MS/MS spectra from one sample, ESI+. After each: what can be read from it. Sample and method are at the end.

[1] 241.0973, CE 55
[185.071, 100] "C11H9N2O+"
[211.087, 81] "C13H11N2O+"
[223.087, 50] "C14H11N2O+"
[167.061, 37] "C11H7N2+"
[193.076, 19] "C13H9N2+"
[169.076, 15] "C11H9N2+"
[84.960, 12]
[213.066, 8] "C12H9N2O2+"
[195.081, 8]
[69.071, 8]
[179.086, 7]
[186.075, 7]
[206.085, 6]
[237.025, 6]
[212.090, 5]
[56.966, 5]
[241.097, 4] "C14H13N2O2+ (precursor)"
[178.078, 4]
[91.055, 4]
[193.067, 4]
[107.050, 4]
[81.071, 4]
[97.008, 3]
[140.050, 3]
[95.086, 3]
[218.098, 3]
[195.092, 3]
[125.923, 3]
Best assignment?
Likely formula C14H12N2O2 ([M+H]+, ion C14H13N2O2+). Confidence 0.99. RT 6.6 min.
Candidates for C14H12N2O2 [M+H]+, with the chance of each: 3-hydroxy-1-(9H-pyrido[3,4-b]indol-1-yl)propan-1-one, O=C(CCO)c1nccc2c1[nH]c1ccccc12 (in silico) 18%; none of these 82%

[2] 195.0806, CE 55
[167.086, 100] "C13H11+"
[177.070, 44] "C14H9+"
[166.971, 36]
[195.081, 32] "C14H11O+ (precursor)"
[165.070, 28] "C13H9+"
[56.966, 27]
[109.959, 21]
[152.062, 18] "C12H8+•"
[156.987, 18]
[150.976, 17]
[176.062, 14] "C14H8+•"
[135.044, 13]
[173.018, 13]
[182.023, 11]
[184.982, 8]
[166.078, 7]
[159.020, 6]
[150.015, 6]
[93.070, 5]
[145.023, 5]
[107.050, 5] "C7H7O+"
[81.071, 5]
[168.089, 5]
[139.087, 4]
[174.985, 4]
[169.065, 4]
[168.987, 3]
[91.055, 3]
What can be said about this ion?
Ion formula C14H11O+; adduct and structure open. Confidence 0.96. RT 6.9 min.

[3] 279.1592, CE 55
[149.023, 100] "C8H5O3+"
[178.078, 65] "C14H10+•"
[179.086, 63] "C14H11+"
[84.960, 25]
[158.013, 11]
[251.082, 10]
[121.029, 9] "C7H5O2+"
[86.097, 8]
[138.034, 8]
[81.070, 8] "C6H9+"
[185.059, 8]
[56.966, 7]
[120.081, 7]
[197.079, 6]
[203.071, 5]
[107.086, 5] "C8H11+"
[140.002, 5]
[79.055, 5] "C6H7+"
[52.980, 4]
[187.099, 4]
[204.018, 4]
[107.857, 4]
[126.146, 4]
Annotation?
Ion formula C16H23O4+; adduct and structure open. Likely class: Benzene and substituted derivatives. Confidence 0.94. RT 7.2 min.
Candidates for C16H22O4 [M+H]+, with the chance of each: Dibutyl phthalate, CCCCOC(=O)c1ccccc1C(=O)OCCCC 19%; Octyl hydrogen phthalate, CCCCCCCCOC(=O)c1ccccc1C(=O)O 9%; Diisobutyl phthalate, CC(C)COC(=O)c1ccccc1C(=O)OCC(C)C 6%; none of these 66%

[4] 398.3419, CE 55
[398.342, 100] "C27H44NO+ (precursor)"
[98.097, 24] "C6H12N+"
[179.086, 13] "C14H11+"
[178.078, 8]
[206.018, 4]
[180.089, 4]
[126.128, 3] "C8H16N+"
[81.070, 3] "C6H9+"
[84.081, 2] "C5H10N+"
[70.066, 2] "C4H8N+"
[56.050, 2] "C3H6N+"
[347.045, 2]
[86.097, 2] "C5H12N+"
[304.865, 2]
[147.117, 1] "C11H15+"
[145.049, 1]
[225.006, 1]
[99.045, 1]
[155.978, 1]
[291.266, 1]
[129.036, 1]
Annotation?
Likely formula C27H43NO ([M+H]+, ion C27H44NO+). Likely class: Steroids and steroid derivatives. Confidence 0.96. RT 6.5 min.
Candidates for C27H43NO [M+H]+, with the chance of each: Solanidine, CC1CCC2C(C)C3C(CC4C5CC=C6CC(O)CCC6(C)C5CCC43C)N2C1 30%; CC1=C2CC3C(CC=C4CC(O)CCC43C)C2CCC1C(C)C1CCC(C)CN1 10%; Veralinine, CC1CCC(C(C)C2(C)CCC3C2=CCC2C3CC=C3CC(O)CCC32C)NC1 5%; none of these 55%

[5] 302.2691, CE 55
[60.045, 100] "C2H6NO+"
[179.086, 83]
[73.029, 65] "C3H5O2+"
[178.078, 63]
[70.066, 54] "C4H8N+"
[88.076, 50] "C4H10NO+"
[81.071, 43] "C6H9+"
[86.061, 35] "C4H8NO+"
[287.051, 33]
[57.071, 30] "C4H9+"
[95.086, 26] "C7H11+"
[256.263, 26]
[102.092, 25] "C5H12NO+"
[79.055, 25] "C6H7+"
[182.989, 24]
[91.055, 22] "C7H7+"
[99.044, 21] "C5H7O2+"
[55.055, 21] "C4H7+"
[230.248, 20] "C14H32NO+"
[71.086, 20] "C5H11+"
[130.065, 19]
[302.269, 19] "C17H36NO3+ (precursor)"
[259.054, 19]
[65.911, 18]
[147.032, 17]
[56.965, 16]
[99.872, 16]
[58.059, 14]
Annotation?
Ion formula C17H36NO3+; adduct and structure open. Confidence 0.94. RT 7.2 min.

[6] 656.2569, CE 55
[179.086, 100]
[178.078, 46] "C9H9FN3+"
[155.118, 20]
[127.087, 13] "C6H11N2O+"
[72.081, 12] "C4H10N+"
[180.089, 7]
[169.097, 7]
[156.102, 7]
[84.081, 6] "C5H10N+"
[112.112, 5] "C7H14N+"
[70.066, 5] "C4H8N+"
[201.069, 4]
[113.071, 4] "C5H9N2O+"
[172.145, 4]
[112.040, 4]
[159.059, 3]
[107.994, 2]
[304.864, 2]
[151.087, 2]
Best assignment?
Ion C31H37F2N7O5P+; neutral C31H36F2N7O5P, RDBE 17; structure open. RT 7.0 min.

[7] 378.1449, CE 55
[179.086, 100] "C14H11+"
[178.078, 56] "C14H10+•"
[110.072, 12] "C5H8N3+"
[180.089, 8]
[149.023, 6] "C8H5O3+"
[204.097, 6]
[145.050, 4]
[84.081, 4]
[304.879, 3]
[331.066, 3]
[204.109, 3]
[70.066, 3]
[130.065, 3]
[81.071, 2]
[70.979, 2]
[333.270, 2]
Identity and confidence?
Likely formula C21H19N3O4 ([M+H]+, ion C21H20N3O4+). Confidence 0.93. RT 6.5 min.
Candidates for C21H19N3O4 [M+H]+, with the chance of each: O=C(NC(Cc1cnc[nH]1)C(=O)O)OCC1c2ccccc2-c2ccccc21 54%; NC(Cc1cnc[nH]1)(C(=O)O)C(=O)OCC1c2ccccc2-c2ccccc21 4%; O=C(NC(Cc1ccn[nH]1)C(=O)O)OCC1c2ccccc2-c2ccccc21 4%; O=C(NC(Cn1cccn1)C(=O)O)OCC1c2ccccc2-c2ccccc21 3%; none of these 35%

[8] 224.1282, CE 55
[93.070, 100] "C7H9+"
[182.903, 45]
[91.055, 39] "C7H7+"
[79.055, 32] "C6H7+"
[154.908, 25]
[165.055, 23] "C9H9O3+"
[84.960, 21]
[178.078, 19]
[121.065, 18] "C8H9O+"
[179.086, 17]
[95.050, 14] "C6H7O+"
[58.066, 13] "C3H8N+"
[119.049, 13] "C8H7O+"
[107.050, 11] "C7H7O+"
[56.966, 11]
[149.023, 11]
[179.975, 10]
[155.975, 9]
[103.055, 9] "C8H7+"
[178.971, 8]
[224.128, 8] "C12H18NO3+ (precursor)"
[163.185, 7]
[151.078, 6]
[67.944, 6]
[106.075, 5]
[138.832, 5]
[91.030, 5]
Which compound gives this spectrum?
Ion formula C12H18NO3+; adduct and structure open. Confidence 0.98. RT 6.6 min.

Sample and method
Species: Bacteroides fragilis
MS platform: Thermo Q-Exactive HF
This injection: strain: ATCC 25285; treatment: 13C-labelled inulin tracer; method: Fmoc-derivatization-LC-HRMS; material: microbial cells; time: 24 h; sample source: Bacteroides fragilis cells
Data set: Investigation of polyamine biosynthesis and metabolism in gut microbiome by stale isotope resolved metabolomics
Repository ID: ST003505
